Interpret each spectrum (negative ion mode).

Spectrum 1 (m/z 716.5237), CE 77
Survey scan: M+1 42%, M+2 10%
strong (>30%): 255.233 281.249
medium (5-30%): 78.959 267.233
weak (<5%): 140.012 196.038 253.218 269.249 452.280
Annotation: [M-H]- of PE 16:0_18:1, C39H76NO8P (rule-based lipid annotation). Chain lengths come from the fragments; sn-positions and double-bond positions are open. Retention time: 1.3 min.
Peak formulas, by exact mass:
- 78.959: O3P-
- 140.012: C2H7NO4P-
- 253.218: C16H29O2-
- 255.233: C16H31O2-
- 267.233: C17H31O2-
- 281.249: C18H33O2-

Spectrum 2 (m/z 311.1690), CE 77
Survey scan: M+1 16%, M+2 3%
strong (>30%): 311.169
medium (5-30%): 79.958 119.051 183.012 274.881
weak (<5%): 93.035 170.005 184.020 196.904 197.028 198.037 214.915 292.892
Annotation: C17H27O3S-; most likely C17H28O3S as [M-H]-. No structure assigned. Class: Benzene and substituted derivatives. Retention time: 1.3 min.
Peak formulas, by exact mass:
- 93.035: C6H5O-
- 119.051: C8H7O- loss of C9H20O2S
- 183.012: C8H7O3S- loss of C9H20
- 184.020: C8H8O3S-•
- 311.169: precursor
Ranked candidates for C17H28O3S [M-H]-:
- 4-undecan-3-ylbenzenesulfonic acid, CCCCCCCCC(CC)c1ccc(S(=O)(=O)O)cc1 (0.14)
- 4-undecan-2-ylbenzenesulfonic acid, CCCCCCCCCC(C)c1ccc(S(=O)(=O)O)cc1 (0.08)
- none of these (0.78)

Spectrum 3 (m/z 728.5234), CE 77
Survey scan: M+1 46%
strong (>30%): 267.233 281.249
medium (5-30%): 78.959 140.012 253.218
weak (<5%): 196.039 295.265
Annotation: Level 3: PE 17:1_18:1 | C40H76NO8P | [M-H]-. Retention time: 1.3 min.
Peak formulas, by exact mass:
- 78.959: O3P-
- 140.012: C2H7NO4P-
- 253.218: C16H29O2-
- 267.233: C17H31O2-
- 281.249: C18H33O2-
- 295.265: C19H35O2-

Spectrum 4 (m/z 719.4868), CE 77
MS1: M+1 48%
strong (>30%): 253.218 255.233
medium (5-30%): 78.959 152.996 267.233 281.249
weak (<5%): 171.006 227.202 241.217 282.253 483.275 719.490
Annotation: [M-H]- of PG 16:0_16:1, C38H73O10P (rule-based lipid annotation). Retention time: 1.3 min.
Peak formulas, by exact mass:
- 78.959: O3P-
- 152.996: C3H6O5P-
- 171.006: C3H8O6P-
- 253.218: C16H29O2-
- 255.233: C16H31O2-
- 267.233: C17H31O2-
- 281.249: C18H33O2-
- 719.490: precursor

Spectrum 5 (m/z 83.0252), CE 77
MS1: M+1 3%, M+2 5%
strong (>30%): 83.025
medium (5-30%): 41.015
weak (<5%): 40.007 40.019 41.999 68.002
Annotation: C3H3N2O-; most likely C3H4N2O as [M-H]-. No structure assigned. Retention time: 1.3 min.
Peak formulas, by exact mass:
- 41.999: CNO- loss of C2H3N
- 68.002: C2N2O-•
- 83.025: precursor
Ranked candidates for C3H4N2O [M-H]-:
- N-cyanoacetamide, CC(=O)NC#N (0.43)
- none of these (0.57)

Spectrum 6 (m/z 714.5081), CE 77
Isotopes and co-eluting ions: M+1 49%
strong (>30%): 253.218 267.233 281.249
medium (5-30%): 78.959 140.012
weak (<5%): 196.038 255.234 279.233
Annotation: Fragments are those of a phosphatidylethanolamine. Mass fits PE 34:2, C39H74NO8P, as [M-H]-. Retention time: 1.3 min.
Peak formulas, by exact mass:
- 78.959: O3P-
- 140.012: C2H7NO4P-
- 196.038: C5H11NO5P-
- 253.218: C16H29O2-
- 267.233: C17H31O2-
- 281.249: C18H33O2-

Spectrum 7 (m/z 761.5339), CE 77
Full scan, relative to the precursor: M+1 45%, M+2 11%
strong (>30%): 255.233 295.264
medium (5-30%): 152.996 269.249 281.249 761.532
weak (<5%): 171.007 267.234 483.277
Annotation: phosphatidylglycerol (or its isomer BMP); PG 16:0_19:1; C41H79O10P; [M-H]-. Double-bond positions are not determined. Retention time: 1.3 min.
Peak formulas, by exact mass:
- 152.996: C3H6O5P-
- 255.233: C16H31O2-
- 269.249: C17H33O2-
- 281.249: C18H33O2-
- 295.264: C19H35O2-
- 761.532: precursor

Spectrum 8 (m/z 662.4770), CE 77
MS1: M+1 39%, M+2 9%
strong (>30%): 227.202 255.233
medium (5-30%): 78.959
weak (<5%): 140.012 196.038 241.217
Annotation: Fragments are those of a phosphatidylethanolamine. Mass fits PE 14:0_16:0, C35H70NO8P, as [M-H]-. Retention time: 1.3 min.
Peak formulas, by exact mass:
- 78.959: O3P-
- 140.012: C2H7NO4P-
- 227.202: C14H27O2-
- 255.233: C16H31O2-

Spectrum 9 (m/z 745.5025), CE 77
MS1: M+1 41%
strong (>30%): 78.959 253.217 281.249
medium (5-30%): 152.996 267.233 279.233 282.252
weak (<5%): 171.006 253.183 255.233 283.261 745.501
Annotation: phosphatidylglycerol (or its isomer BMP); PG 34:2; C40H75O10P; [M-H]-. Retention time: 1.3 min.
Peak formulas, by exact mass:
- 78.959: O3P-
- 152.996: C3H6O5P-
- 171.006: C3H8O6P-
- 253.217: C16H29O2-
- 267.233: C17H31O2-
- 279.233: C18H31O2-
- 281.249: C18H33O2-
- 745.501: precursor

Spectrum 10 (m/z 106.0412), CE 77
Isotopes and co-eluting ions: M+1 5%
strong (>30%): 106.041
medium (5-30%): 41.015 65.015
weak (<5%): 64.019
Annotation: C5H4N3-; most likely C5H5N3 as [M-H]-. No structure assigned. Retention time: 1.3 min.
Peak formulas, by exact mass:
- 64.019: C4H2N- loss of CH2N2
- 65.015: C3HN2- loss of C2H3N
- 106.041: precursor
Ranked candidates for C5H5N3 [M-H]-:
- 5-ethynyl-1H-imidazol-2-amine, C#Cc1cnc(N)[nH]1 (0.11)
- CC(CC#N)=NC#N (in silico) (0.04)
- none of these (0.85)

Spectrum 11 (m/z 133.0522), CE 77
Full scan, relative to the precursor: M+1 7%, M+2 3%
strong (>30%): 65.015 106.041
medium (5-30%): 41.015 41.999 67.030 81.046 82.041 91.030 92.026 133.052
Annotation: C6H5N4-; most likely C6H6N4 as [M-H]-. No structure assigned. Retention time: 1.3 min.
Peak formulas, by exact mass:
- 65.015: C3HN2- loss of C3H4N2
- 67.030: C3H3N2- loss of C3H2N2
- 91.030: C5H3N2- loss of CH2N2
- 92.026: C4H2N3- loss of C2H3N
- 106.041: C5H4N3- loss of HCN
- 133.052: precursor

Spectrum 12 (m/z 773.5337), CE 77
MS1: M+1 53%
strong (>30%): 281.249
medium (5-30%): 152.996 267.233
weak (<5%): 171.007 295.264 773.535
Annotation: PG 18:1_18:1, C42H79O10P, [M-H]-; phosphatidylglycerol (or its isomer BMP) by its class-specific fragments. Retention time: 1.3 min.
Peak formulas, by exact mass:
- 152.996: C3H6O5P-
- 267.233: C17H31O2-
- 281.249: C18H33O2-
- 773.535: precursor

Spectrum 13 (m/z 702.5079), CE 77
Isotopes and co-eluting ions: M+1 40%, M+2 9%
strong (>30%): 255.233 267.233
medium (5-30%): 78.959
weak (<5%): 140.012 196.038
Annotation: Level 3: PE 16:0_17:1 | C38H74NO8P | [M-H]-. Double-bond positions are not determined. Retention time: 1.4 min.
Peak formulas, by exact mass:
- 78.959: O3P-
- 140.012: C2H7NO4P-
- 255.233: C16H31O2-
- 267.233: C17H31O2-

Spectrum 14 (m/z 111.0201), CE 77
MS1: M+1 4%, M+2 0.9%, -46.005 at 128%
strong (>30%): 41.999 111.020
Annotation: Ion formula C4H3N2O2-; adduct and structure open. Retention time: 1.4 min.
Peak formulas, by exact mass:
- 41.999: CNO- loss of C3H3NO
- 111.020: precursor

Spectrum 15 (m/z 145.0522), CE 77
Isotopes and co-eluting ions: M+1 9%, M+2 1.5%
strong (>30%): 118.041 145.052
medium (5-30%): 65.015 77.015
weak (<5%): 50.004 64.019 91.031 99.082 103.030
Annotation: C7H5N4-; most likely C7H6N4 as [M-H]-. No structure assigned. Retention time: 1.4 min.
Peak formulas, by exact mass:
- 50.004: C3N- loss of C4H5N3
- 64.019: C4H2N- loss of C3H3N3
- 65.015: C3HN2- loss of C4H4N2
- 77.015: C4HN2- loss of C3H4N2
- 118.041: C6H4N3- loss of HCN
- 145.052: precursor

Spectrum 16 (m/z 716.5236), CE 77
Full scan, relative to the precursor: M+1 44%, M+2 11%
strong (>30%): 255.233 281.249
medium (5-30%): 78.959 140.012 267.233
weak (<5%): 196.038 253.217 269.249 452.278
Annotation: Fragments are those of a phosphatidylethanolamine. Mass fits PE 16:0_18:1, C39H76NO8P, as [M-H]-. Retention time: 1.4 min.
Peak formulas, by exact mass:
- 78.959: O3P-
- 140.012: C2H7NO4P-
- 253.217: C16H29O2-
- 255.233: C16H31O2-
- 267.233: C17H31O2-
- 281.249: C18H33O2-

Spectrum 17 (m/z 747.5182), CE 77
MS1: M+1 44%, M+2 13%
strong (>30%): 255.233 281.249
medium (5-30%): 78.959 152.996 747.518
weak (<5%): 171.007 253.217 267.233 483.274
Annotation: Lipid: PG 16:0_18:1 (C40H77O10P, [M-H]-). Retention time: 1.4 min.
Peak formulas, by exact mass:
- 78.959: O3P-
- 152.996: C3H6O5P-
- 255.233: C16H31O2-
- 267.233: C17H31O2-
- 281.249: C18H33O2-
- 747.518: precursor

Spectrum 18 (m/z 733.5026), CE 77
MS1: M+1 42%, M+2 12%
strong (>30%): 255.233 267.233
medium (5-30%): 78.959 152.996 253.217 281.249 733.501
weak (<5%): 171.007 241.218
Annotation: Lipid: PG 16:0_17:1 (C39H75O10P, [M-H]-). Retention time: 1.4 min.
Peak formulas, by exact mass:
- 78.959: O3P-
- 152.996: C3H6O5P-
- 253.217: C16H29O2-
- 255.233: C16H31O2-
- 267.233: C17H31O2-
- 281.249: C18H33O2-
- 733.501: precursor

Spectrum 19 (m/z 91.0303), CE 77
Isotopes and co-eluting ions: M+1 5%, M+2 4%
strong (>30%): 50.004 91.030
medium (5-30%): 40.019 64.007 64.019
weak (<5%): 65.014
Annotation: Ion formula C5H3N2-; adduct and structure open. Retention time: 1.4 min.
Peak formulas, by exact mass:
- 50.004: C3N- loss of C2H3N
- 64.007: C3N2-•
- 64.019: C4H2N- loss of HCN
- 65.014: C3HN2- loss of C2H2
- 91.030: precursor

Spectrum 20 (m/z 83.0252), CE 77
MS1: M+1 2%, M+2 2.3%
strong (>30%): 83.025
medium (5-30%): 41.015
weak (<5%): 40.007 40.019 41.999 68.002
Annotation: C3H3N2O-; most likely C3H4N2O as [M-H]-. No structure assigned. Retention time: 1.4 min.
Peak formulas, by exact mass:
- 41.999: CNO- loss of C2H3N
- 68.002: C2N2O-•
- 83.025: precursor
Ranked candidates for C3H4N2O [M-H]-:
- N-cyanoacetamide, CC(=O)NC#N (0.43)
- none of these (0.57)

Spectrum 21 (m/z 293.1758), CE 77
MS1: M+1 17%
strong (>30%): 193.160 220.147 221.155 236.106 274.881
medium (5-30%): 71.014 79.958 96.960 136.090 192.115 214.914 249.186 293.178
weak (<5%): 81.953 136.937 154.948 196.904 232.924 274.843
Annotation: C17H25O4-; most likely C17H26O4 as [M-H]-. No structure assigned. Class: Prenol lipids. Retention time: 1.4 min.
Peak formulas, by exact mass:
- 71.014: C3H3O2-
- 136.090: C9H12O-•
- 192.115: C12H16O2-•
- 193.160: C13H21O- loss of C4H4O3
- 220.147: C14H20O2-•
- 221.155: C14H21O2- loss of C3H4O2
- 236.106: C13H16O4-•
- 249.186: C16H25O2- loss of CO2
- 293.178: precursor
Ranked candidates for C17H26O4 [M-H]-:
- CC(C)(C)C1=CC(O)(CCC(=O)O)C=C(C(C)(C)C)C1=O (0.45)
- 2-(3,5-ditert-butyl-4-hydroxyphenoxy)propanoic acid, CC(Oc1cc(C(C)(C)C)c(O)c(C(C)(C)C)c1)C(=O)O (0.04)
- CCOC(=O)C1=CC(O)(C(C)(C)C)C(=O)C(C(C)(C)C)=C1 (0.03)
- none of these (0.48)

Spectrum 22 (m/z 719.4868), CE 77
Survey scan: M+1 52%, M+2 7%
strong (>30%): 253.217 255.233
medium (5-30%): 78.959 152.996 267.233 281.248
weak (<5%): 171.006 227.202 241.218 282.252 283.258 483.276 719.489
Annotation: [M-H]- of PG 16:0_16:1, C38H73O10P (rule-based lipid annotation). Retention time: 1.4 min.
Peak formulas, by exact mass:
- 78.959: O3P-
- 152.996: C3H6O5P-
- 253.217: C16H29O2-
- 255.233: C16H31O2-
- 267.233: C17H31O2-
- 281.248: C18H33O2-
- 719.489: precursor

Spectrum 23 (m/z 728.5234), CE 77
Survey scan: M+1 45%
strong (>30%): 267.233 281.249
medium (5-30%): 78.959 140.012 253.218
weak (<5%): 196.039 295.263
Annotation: Fragments are those of a phosphatidylethanolamine. Mass fits PE 17:1_18:1, C40H76NO8P, as [M-H]-. Retention time: 1.4 min.
Peak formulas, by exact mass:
- 78.959: O3P-
- 140.012: C2H7NO4P-
- 253.218: C16H29O2-
- 267.233: C17H31O2-
- 281.249: C18H33O2-
- 295.263: C19H35O2-

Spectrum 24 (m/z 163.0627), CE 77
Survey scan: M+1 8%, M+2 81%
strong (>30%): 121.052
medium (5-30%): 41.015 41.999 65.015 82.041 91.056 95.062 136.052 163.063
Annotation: C7H7N4O-; most likely C7H8N4O as [M-H]-. No structure assigned. Retention time: 1.4 min.
Peak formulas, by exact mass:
- 41.999: CNO- loss of C6H7N3
- 65.015: C3HN2- loss of C4H6N2O
- 82.041: C3H4N3- loss of C4H3NO
- 95.062: C5H7N2- loss of C2N2O
- 121.052: C5H5N4- loss of C2H2O
- 136.052: C6H6N3O- loss of HCN
- 163.063: precursor
Ranked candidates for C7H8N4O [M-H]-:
- 2,5-dimethyl-1H-[1,2,4]triazolo[1,5-a]pyrimidin-7-one, Cc1cc(=O)n2[nH]c(C)nc2n1 (0.14)
- 2-amino-5-methyl-6H-pyrazolo[1,5-a]pyrimidin-7-one, CC1=Nc2cc(N)nn2C(=O)C1 (0.03)
- none of these (0.83)

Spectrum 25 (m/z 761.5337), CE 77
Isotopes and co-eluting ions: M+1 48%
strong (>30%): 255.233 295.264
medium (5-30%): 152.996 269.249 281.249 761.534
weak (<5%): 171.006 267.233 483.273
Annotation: Head-group and chain ions give phosphatidylglycerol (or its isomer BMP): PG 16:0_19:1, C41H79O10P, [M-H]-. Retention time: 1.4 min.
Peak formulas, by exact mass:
- 152.996: C3H6O5P-
- 255.233: C16H31O2-
- 269.249: C17H33O2-
- 281.249: C18H33O2-
- 295.264: C19H35O2-
- 761.534: precursor

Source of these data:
Organism or sample type: Escherichia coli
Acquired on: Thermo Orbitrap Exploris 240
Sample: time: 4 h; material: bacterial cell pellet; treatment: untreated growth control; strain: clinical isolate
Data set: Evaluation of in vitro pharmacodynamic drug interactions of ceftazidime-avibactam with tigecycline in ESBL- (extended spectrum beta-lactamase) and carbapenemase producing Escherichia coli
